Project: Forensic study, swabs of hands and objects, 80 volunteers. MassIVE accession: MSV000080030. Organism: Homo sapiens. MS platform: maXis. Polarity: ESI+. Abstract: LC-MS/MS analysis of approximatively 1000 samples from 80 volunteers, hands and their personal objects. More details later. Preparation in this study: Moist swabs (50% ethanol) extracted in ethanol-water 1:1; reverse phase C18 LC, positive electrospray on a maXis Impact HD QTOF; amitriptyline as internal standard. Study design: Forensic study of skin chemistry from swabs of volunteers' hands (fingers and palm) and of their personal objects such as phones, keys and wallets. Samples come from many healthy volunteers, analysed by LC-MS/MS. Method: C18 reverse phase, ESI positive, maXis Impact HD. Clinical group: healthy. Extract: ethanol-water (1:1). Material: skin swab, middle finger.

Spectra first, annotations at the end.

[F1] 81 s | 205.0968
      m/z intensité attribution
 188.0703      1000 C11H10NO2+ (NH3 lost)
 205.0961       304 C11H13N2O2+ precursor
 146.0595       198 C9H8NO+ (C2H5NO lost)
 144.0811        61 C10H10N+ (CH3NO2 lost)
 189.0724        60
 118.0667        48
 170.0585        48 C11H8NO+ (H2O + NH3 lost)
 132.0803        46 C9H10N+ (C2H3NO2 lost)
 159.0904        35 C10H11N2+ (CH2O2 lost)
 190.0756        35
[F2] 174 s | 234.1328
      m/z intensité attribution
 217.1072      1000 C10H17O5+ (NH3 lost)
 173.0799       281 C8H13O4+ (C2H7NO lost)
 155.0675       148
 218.1097       117
 111.0455       108
 217.1440       103
 129.0523        55
 143.1100        53
 125.0958        52 C8H13O+ (C2H7NO4 lost)
 218.1544        52
[F3] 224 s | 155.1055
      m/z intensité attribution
 155.1066      1000 C9H15O2+ precursor
  95.0851       498 C7H11+ (C2H4O2 lost)
 137.0956       248 C9H13O+ (H2O lost)
 109.1015       195 C8H13+ (CH2O2 lost)
 119.0847       152 C9H11+ (2 H2O lost)
  96.0882       106
  93.0703       104 C7H9+ (C2H6O2 lost)
 113.0591        96 C6H9O2+ (C3H6 lost)
  85.0296        93
  95.0490        92 C6H7O+ (C3H8O lost)
[F4] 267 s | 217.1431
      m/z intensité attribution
 217.1428      1000 C11H21O4+ precursor
 125.0958       504 C8H13O+ (C3H8O3 lost)
 199.1320       326 C11H19O3+ (H2O lost)
  97.1010       220 C7H13+ (C4H8O4 lost)
 153.0901       186 C9H13O2+ (C2H8O2 lost)
 189.1120       114 C9H17O4+ (C2H4 lost)
 107.0843       109 C8H11+ (C3H10O4 lost)
 135.0804        87 C9H11O+ (C2H10O3 lost)
 171.1369        84 C10H19O2+ (CH2O2 lost)
 171.1021        69 C9H15O3+ (C2H6O lost)
[F5] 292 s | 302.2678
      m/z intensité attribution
 266.2463      1000 C17H32NO+ (2 H2O lost)
 226.2178       208
 264.2328       201
 236.2355       189 C16H30N+ (CH6O3 lost)
 267.2499       187
 183.1750       164 C12H23O+ (C5H13NO2 lost)
 284.2590       157 C17H34NO2+ (H2O lost)
 248.2373       151 C17H30N+ (3 H2O lost)
 265.2306       122
 100.1199        99
[F6] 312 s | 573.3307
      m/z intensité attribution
 289.1446      1000
 311.1242       696
 245.1344       591
 227.1250       503
 223.1264       402
 555.3219       392 C28H40FN8O3+ (H2O lost)
 213.1157       331 C11H16FNO2+•
 214.1123       274
 101.0629       270
 369.2679       263 C24H34FN2+
[F7] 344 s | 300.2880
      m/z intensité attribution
 282.2777      1000 C18H36NO+ (H2O lost)
 226.2157       694 C14H28NO+ (C4H10O lost)
 283.2826       310
 252.2709       296
 300.2900       204 C18H38NO2+ precursor
 117.0534        99
  97.1018        82  C7H13+
 125.1043        77
 282.3427        72
 264.2620        69
[F8] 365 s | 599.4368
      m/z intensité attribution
 599.4321      1000 C30H63O11+ precursor
 133.0853       958 C6H13O3+
  89.0597       466 C4H9O2+
 229.2166       437 C14H29O2+
 177.1132       426
 221.1351       191
 265.1643       191 C12H25O6+
 141.1620       183
 309.1823       176 C21H25O2+
 273.2402       159 C16H33O3+
[F9] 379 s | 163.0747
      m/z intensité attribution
 163.0749      1000 C10H11O2+ precursor
 105.0331       562 C7H5O+ (C3H6O lost)
  93.0663       122
 116.0686        98
 106.0163        85
 139.1544        60
 139.0090        53
[F10] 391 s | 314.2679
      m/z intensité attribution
 132.1022      1000 C6H14NO2+ (C12H22O lost)
  86.0969       456 C5H12N+
 314.2681       439 C18H36NO3+ precursor
 268.2630       311 C17H34NO+ (CH2O2 lost)
 223.2045       237 C15H27O+ (C3H9NO2 lost)
 205.1942       203 C15H25+ (C3H11NO3 lost)
 135.1149       193
 149.0576       164
 296.2565       143 C18H34NO2+ (H2O lost)
  87.1009       140
[F11] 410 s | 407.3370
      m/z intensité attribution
 407.3365      1000 C22H47O6+ precursor
 133.0856       766
  89.0601       655
 239.1483       492 C10H23O6+ (C12H24 lost)
 177.1131       223
 257.2479       140
 169.1941       116 C12H25+
 213.2190       102
  85.1020        84  C6H13+
 240.1517        81
[F12] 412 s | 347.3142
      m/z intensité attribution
 151.0971      1000 C6H15O4+ (C14H28 lost)
  89.0603       684
 347.3099       313
 127.1476       232  C9H19+
 133.0871       147
 152.1223       131
 285.2773       128 C18H37O2+ (C2H6O2 lost)
 107.0706       114 C4H11O3+
 125.1355       114
 329.2738       101
[F13] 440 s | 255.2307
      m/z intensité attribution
 237.2203      1000 C16H29O+ (H2O lost)
 219.2104       703 C16H27+ (2 H2O lost)
 255.2282       489 C16H31O2+ precursor
  97.0646       375 C6H9O+ (C10H22O lost)
 135.1146       340
 121.0995       307
 149.1304       295
  95.0846       291 C7H11+ (C9H20O2 lost)
 220.2137       256
 153.1284       237
[F14] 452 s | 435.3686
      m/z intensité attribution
 435.3676      1000 C24H51O6+ precursor
  89.0597       690
 133.0851       448
 239.1485       368 C10H23O6+ (C14H28 lost)
 177.1112       146
 285.2812       108
 113.1347        92
 151.0941        84
 329.3032        81 C20H41O3+ (C4H10O3 lost)
  99.1131        75
[F15] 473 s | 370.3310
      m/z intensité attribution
 226.2156      1000 C14H28NO+ (C8H16O2 lost)
 244.2264       385 C14H30NO2+ (C8H14O lost)
 227.2150       207
 245.2293       117
 368.4196        74
 163.1525        68
  89.0058        65
 245.0900        57
 183.1717        53
 222.0501        53
[F16] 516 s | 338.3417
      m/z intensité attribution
 338.3422      1000 C22H44NO+ precursor
 321.3143       142 C22H41O+ (NH3 lost)
 303.3007        56
  95.0860        40  C7H11+
 322.3190        40
 212.2028        37
 121.0982        36
  97.1008        32  C7H13+
 135.1146        31
 109.1004        31  C8H13+

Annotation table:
F1 (205.0968): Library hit: Tryptophan; C11H12N2O2; [M+H]+; NC(Cc1c[nH]c2ccccc12)C(=O)O. Could also be O=C(O)CNCc1c[nH]c2ccccc12. Compound class: Indoles and derivatives.
F2 (234.1328): Composition C10H20NO5+; not identified further.
F3 (155.1055): Ion C9H15O2+, likely [M+H]+ of C9H14O2; structure open. Class: Lactones.
Possible structures for C9H14O2 [M+H]+ (probability): Octahydrocoumarin, trans-(-)-, O=C1CCC2CCCCC2O1 (0.33); 5-pent-1-enyloxolan-2-one, CCCC=CC1CCC(=O)O1 (0.18); 5-(3-methylbut-1-enyl)oxolan-2-one, CC(C)C=CC1CCC(=O)O1 (0.05); 5-(2,2-dimethylcyclopropyl)oxolan-2-one, CC1(C)CC1C1CCC(=O)O1 (0.03); something else (0.41)
F4 (217.1431): Composition C11H21O4+; not identified further.
F5 (302.2678): Composition C17H36NO3+; not identified further.
F6 (573.3307): Formula only (level 4): C28H41FN8O4, [M+H]+.
F7 (300.2880): Composition C18H38NO2+; not identified further.
F8 (599.4368): Ion C30H63O11+, likely [M+H]+ of C30H62O11; structure open. Class: Organooxygen compounds.
Possible structures for C30H62O11 [M+H]+ (probability): CCCCCCCCCCOCCOCCOCCOCCOCCOCCOCCOCCOCCOCCO (0.43); something else (0.57)
F9 (163.0747): Ion C10H11O2+, likely [M+H]+ of C10H10O2; structure open.
Possible structures for C10H10O2 [M+H]+ (probability): Benzoylacetone, CC(=O)CC(=O)c1ccccc1 (0.27); 5-methylidene-4-oxatricyclo[5.2.1.02,6]dec-8-en-3-one, C=C1OC(=O)C2C3C=CC(C3)C12 (0.15); 1-(7-methoxycyclohepta-1,3,4,6-tetraen-1-yl)ethanone, COC1=CC=C=CC=C1C(C)=O (0.13); Allyl benzoate, C=CCOC(=O)c1ccccc1 (0.11); something else (0.34)
F10 (314.2679): Ion C18H36NO3+, likely [M+H]+ of C18H35NO3; structure open. Class: Carboxylic acids and derivatives.
F11 (407.3370): Tentative: Laureth-5 (C22H46O6, [M+H]+), C(COCCOCCOCCOCCO)OCCCCCCCCCCCC, or a close isomer. Chain isomers are possible. Compound class: Organooxygen compounds.
F12 (347.3142): Ion C20H43O4+, likely [M+H]+ of C20H42O4; structure open. Class: Organooxygen compounds.
Possible structures for C20H42O4 [M+H]+ (probability): 2-[2-(2-tetradecoxyethoxy)ethoxy]ethanol, CCCCCCCCCCCCCCOCCOCCOCCO (0.38); 1-[2-[2-(2-hexoxyethoxy)ethoxy]ethoxy]octane, CCCCCCCCOCCOCCOCCOCCCCCC (0.04); 2-[2-(2-tetradecan-2-yloxyethoxy)ethoxy]ethanol, CCCCCCCCCCCCC(C)OCCOCCOCCO (0.03); 2-[2-(2-tetradecan-5-yloxyethoxy)ethoxy]ethanol, CCCCCCCCCC(CCCC)OCCOCCOCCO (0.03); something else (0.52)
F13 (255.2307): Composition C16H31O2+; not identified further.
F14 (435.3686): Ion C24H51O6+, likely [M+H]+ of C24H50O6; structure open. Class: Organooxygen compounds.
Possible structures for C24H50O6 [M+H]+ (probability): CCCCCCCCCCCCCCOCCOCCOCCOCCOCCO (0.47); something else (0.53)
F15 (370.3310): Composition C22H44NO3+; not identified further.
F16 (338.3417): Lipid FA 22:1 amide (C22H43NO, [M+H]+); chains and positions are not fixed.
